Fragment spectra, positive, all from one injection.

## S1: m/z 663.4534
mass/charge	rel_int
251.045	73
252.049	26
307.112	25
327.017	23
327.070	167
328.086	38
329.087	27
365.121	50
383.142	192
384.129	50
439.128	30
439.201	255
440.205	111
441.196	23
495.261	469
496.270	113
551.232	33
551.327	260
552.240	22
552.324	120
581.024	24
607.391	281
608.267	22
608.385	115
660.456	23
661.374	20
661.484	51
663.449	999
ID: Composition C42H64O4P+; not identified further. Class: Organic phosphoric acids and derivatives. Estimated probability 0.99. Retention time: 8.9 min.
Assigned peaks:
251.045: C12H12O4P+
383.142: C22H24O4P+
439.201: C26H32O4P+
495.261: C30H40O4P+
551.327: C34H48O4P+
607.391: C38H56O4P+
663.449: C42H64O4P+ (precursor)

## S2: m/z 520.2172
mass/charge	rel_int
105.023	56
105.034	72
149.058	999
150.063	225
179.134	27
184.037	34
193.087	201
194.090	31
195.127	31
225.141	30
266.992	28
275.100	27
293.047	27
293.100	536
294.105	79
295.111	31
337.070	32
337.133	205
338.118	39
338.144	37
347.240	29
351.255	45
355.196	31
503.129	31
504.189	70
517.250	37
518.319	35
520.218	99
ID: Composition C26H34NO10+; not identified further. Class: Benzene and substituted derivatives. Estimated probability 0.99. Retention time: 5.6 min.
Assigned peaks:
105.034: C7H5O+
149.058: C9H9O2+
193.087: C11H13O3+
293.100: C15H17O6+
504.189: C25H30NO10+
520.218: C26H34NO10+ (precursor)

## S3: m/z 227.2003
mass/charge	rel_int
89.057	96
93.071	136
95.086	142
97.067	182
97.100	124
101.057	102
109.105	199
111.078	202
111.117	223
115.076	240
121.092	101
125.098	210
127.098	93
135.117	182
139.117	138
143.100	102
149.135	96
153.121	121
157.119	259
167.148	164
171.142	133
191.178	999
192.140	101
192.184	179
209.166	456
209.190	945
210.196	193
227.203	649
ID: Composition C14H27O2+; not identified further. Estimated probability 0.99. Retention time: 6.5 min.
Assigned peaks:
93.071: C7H9+
95.086: C7H11+
97.100: C7H13+
111.117: C8H15+
115.076: C6H11O2+
125.098: C8H13O+
191.178: C14H23+
209.190: C14H25O+
227.203: C14H27O2+ (precursor)
Possible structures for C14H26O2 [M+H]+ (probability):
delta-Tetradecalactone, CCCCCCCCCC1CCCC(=O)O1: 32%
gamma-Tetradecalactone, CCCCCCCCCCC1CCC(=O)O1: 12%
5-(5-methylnonyl)oxolan-2-one, CCCCC(C)CCCCC1CCC(=O)O1: 5%
none of these: 51%

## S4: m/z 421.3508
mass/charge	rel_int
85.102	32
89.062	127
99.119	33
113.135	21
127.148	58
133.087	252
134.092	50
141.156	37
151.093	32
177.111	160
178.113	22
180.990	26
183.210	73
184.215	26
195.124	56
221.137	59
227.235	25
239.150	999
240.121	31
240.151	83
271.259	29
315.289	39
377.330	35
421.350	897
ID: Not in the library, but it fragments like Laureth-5 (CCCCCCCCCCCCOCCOCCOCCOCCOCCO) offset by +14.0157 = +CH2. So [M+H]+ of C23H48O6. The scaffold is a hypothesis. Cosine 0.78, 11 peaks. Retention time: 6.7 min.
Assigned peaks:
85.102: C6H13+
99.119: C7H15+
127.148: C9H19+
183.210: C13H27+
195.124: C8H19O5+
239.150: C10H23O6+
421.350: C23H49O6+ (precursor)

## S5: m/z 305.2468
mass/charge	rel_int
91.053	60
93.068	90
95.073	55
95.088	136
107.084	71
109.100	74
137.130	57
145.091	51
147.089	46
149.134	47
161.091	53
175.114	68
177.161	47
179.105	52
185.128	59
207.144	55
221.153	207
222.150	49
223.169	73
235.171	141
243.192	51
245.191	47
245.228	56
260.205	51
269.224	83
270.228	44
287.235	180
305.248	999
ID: Composition C20H33O2+; not identified further. Estimated probability 1.00. Retention time: 7.3 min.
Assigned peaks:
91.053: C7H7+
93.068: C7H9+
107.084: C8H11+
109.100: C8H13+
149.134: C11H17+
175.114: C12H15O+
179.105: C11H15O2+
221.153: C14H21O2+
223.169: C14H23O2+
235.171: C15H23O2+
245.191: C17H25O+
245.228: C18H29+
269.224: C20H29+
287.235: C20H31O+
305.248: C20H33O2+ (precursor)

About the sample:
Source: Homo sapiens
Acquired on: maXis
This injection: material: skin swab; extract: 80% methanol; clinical group: deceased; treatment: decomposition of donor body outdoors; method: reverse phase C18, positive ESI, maXis II
Title: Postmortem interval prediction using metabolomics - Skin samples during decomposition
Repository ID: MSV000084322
